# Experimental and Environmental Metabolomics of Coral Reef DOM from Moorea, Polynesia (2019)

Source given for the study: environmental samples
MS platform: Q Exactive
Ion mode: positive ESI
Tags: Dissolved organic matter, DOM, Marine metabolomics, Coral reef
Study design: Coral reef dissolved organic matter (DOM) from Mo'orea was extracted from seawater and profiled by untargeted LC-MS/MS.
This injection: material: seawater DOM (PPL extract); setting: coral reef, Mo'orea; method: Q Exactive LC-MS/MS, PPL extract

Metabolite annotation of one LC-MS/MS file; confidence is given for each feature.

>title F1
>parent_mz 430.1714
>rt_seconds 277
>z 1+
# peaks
(87.0442 79) C4H7O2+
(99.0441 31) C5H7O2+
(111.0441 58) C6H7O2+
(143.0705 30) C7H11O3+
(243.1019 26)
(257.1175 27) C16H17O3+
(271.0970 27) C16H15O4+
(285.1125 28) C17H17O4+
(289.1076 38) C16H17O5+
(299.1280 26) C18H19O4+
(303.1230 42) C17H19O5+
(317.1023 44) C17H17O6+
(317.1387 32) C18H21O5+
(321.1336 30) C17H21O6+
(331.1176 42) C18H19O6+ (loss of CH9NO4)
(331.1545 35)
(335.1127 47) C17H19O7+ (loss of C2H9NO3)
(349.1283 68) C18H21O7+ (loss of CH7NO3)
(349.1652 29)
(359.1497 32)
(363.1073 35) C18H19O8+ (loss of CH9NO2)
(367.1390 43) C18H23O8+ (loss of CH5NO2)
(377.1228 71) C19H21O8+ (loss of 2 H2O + NH3)
(377.1609 47)
(381.1178 30) C18H21O9+ (loss of CH7NO)
(395.1335 100) C19H23O9+ (loss of H2O + NH3)
(395.1729 36)
(413.1395 38)
$$$$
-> Likely formula C19H24O10 ([M+NH4]+, ion C19H28NO10+). Estimated probability 0.97.

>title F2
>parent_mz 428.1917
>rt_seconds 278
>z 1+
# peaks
(215.1069 24) C14H15O2+
(227.1071 25) C15H15O2+
(241.1227 26)
(259.0971 23)
(269.1176 34) C17H17O3+
(273.1125 28)
(287.1281 34) C17H19O4+
(297.1121 23) C18H17O4+
(301.1075 27) C17H17O5+
(301.1440 37) C18H21O4+
(315.1230 44) C18H19O5+
(319.1179 28) C17H19O6+
(329.1387 54) C19H21O5+ (loss of CH9NO4)
(333.0970 25) C17H17O7+ (loss of C3H13NO2)
(333.1338 40) C18H21O6+ (loss of C2H9NO3)
(347.1124 39) C18H19O7+ (loss of C2H11NO2)
(347.1497 63) C19H23O6+ (loss of CH7NO3)
(357.1336 34) C20H21O6+ (loss of H9NO3)
(361.1290 31) C19H21O7+ (loss of CH9NO2)
(365.1232 36) C18H21O8+ (loss of C2H9NO)
(365.1609 34) C19H25O7+ (loss of CH5NO2)
(375.1059 26)
(375.1445 81) C20H23O7+ (loss of 2 H2O + NH3)
(393.1166 63)
(393.1556 100) C20H25O8+ (loss of H2O + NH3)
(411.1273 36)
(411.1660 45) C20H27O9+ (loss of NH3)
(428.1940 33) C20H30NO9+ precursor
$$$$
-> Likely formula C20H26O9 ([M+NH4]+, ion C20H30NO9+). Estimated probability 0.99.

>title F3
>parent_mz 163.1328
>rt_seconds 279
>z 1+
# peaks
(81.0702 1)
(89.0598 61) C4H9O2+ (loss of C4H10O)
(117.0911 100) C6H13O2+ (loss of C2H6O)
(131.1067 12) C7H15O2+ (loss of CH4O)
(135.0803 1)
(163.1336 3) C8H19O3+ precursor
$$$$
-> Likely formula C8H18O3 ([M+H]+, ion C8H19O3+). Estimated probability 0.98.
Chance of each structure for C8H18O3 [M+H]+: Diethylene glycol diethyl ether, CCOCCOCCOCC: 16%; 1-ethoxy-1,3-dimethoxybutane, CCOC(CC(C)OC)OC: 8%; Triethyl orthoacetate, CCOC(C)(OCC)OCC: 5%; none of these: 71%

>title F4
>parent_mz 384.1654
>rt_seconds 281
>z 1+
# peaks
(215.1073 19) C14H15O2+
(229.1224 21) C15H17O2+
(243.1019 21) C15H15O3+
(243.1384 15) C16H19O2+
(257.1174 23) C16H17O3+
(259.1332 15) C16H19O3+
(261.1127 18) C15H17O4+
(271.0969 18) C16H15O4+
(275.1280 27) C16H19O4+
(285.1125 25) C17H17O4+ (loss of CH9NO4)
(285.1485 21)
(289.1074 24) C16H17O5+ (loss of C2H9NO3)
(303.1230 52) C17H19O5+ (loss of CH7NO3)
(303.1594 25)
(307.1181 15) C16H19O6+ (loss of C2H7NO2)
(313.1440 16)
(317.1029 16) C17H17O6+ (loss of CH9NO2)
(321.1337 48) C17H21O6+ (loss of CH5NO2)
(331.1177 48) C18H19O6+ (loss of 2 H2O + NH3)
(331.1547 35)
(335.1145 16)
(349.1284 100) C18H21O7+ (loss of H2O + NH3)
(349.1654 39)
(352.1402 20) C17H22NO7+ (loss of CH4O)
(366.1564 21)
(367.1395 79) C18H23O8+ (loss of NH3)
(367.1770 20)
(384.1675 26) C18H26NO8+ precursor
$$$$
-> Composition C18H26NO8+; not identified further. Estimated probability 1.00.

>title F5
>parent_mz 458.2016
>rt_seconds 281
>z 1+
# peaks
(257.1176 34)
(285.1126 41)
(299.1281 41) C18H19O4+
(303.1232 31)
(313.1440 32) C19H21O4+
(317.1023 33)
(317.1391 39) C18H21O5+
(327.1230 42) C19H19O5+
(331.1179 41) C18H19O6+
(331.1549 35) C19H23O5+
(341.1389 35) C20H21O5+
(345.0966 33) C18H17O7+
(345.1341 60) C19H21O6+
(349.1285 32) C18H21O7+
(359.1498 57) C20H23O6+ (loss of CH9NO4)
(363.1072 39) C18H19O8+ (loss of C3H13NO2)
(363.1451 44) C19H23O7+ (loss of C2H9NO3)
(373.1292 35) C20H21O7+ (loss of CH11NO3)
(377.1227 52) C19H21O8+ (loss of C2H11NO2)
(377.1606 62) C20H25O7+ (loss of CH7NO3)
(387.1437 54) C21H23O7+ (loss of H9NO3)
(391.1401 37) C20H23O8+ (loss of CH9NO2)
(395.1338 43) C19H23O9+ (loss of C2H9NO)
(405.1156 34)
(405.1550 100) C21H25O8+ (loss of 2 H2O + NH3)
(409.1575 29)
(423.1252 60)
(423.1659 91) C21H27O9+ (loss of H2O + NH3)
$$$$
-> Likely formula C21H28O10 ([M+NH4]+, ion C21H32NO10+). Estimated probability 0.96.
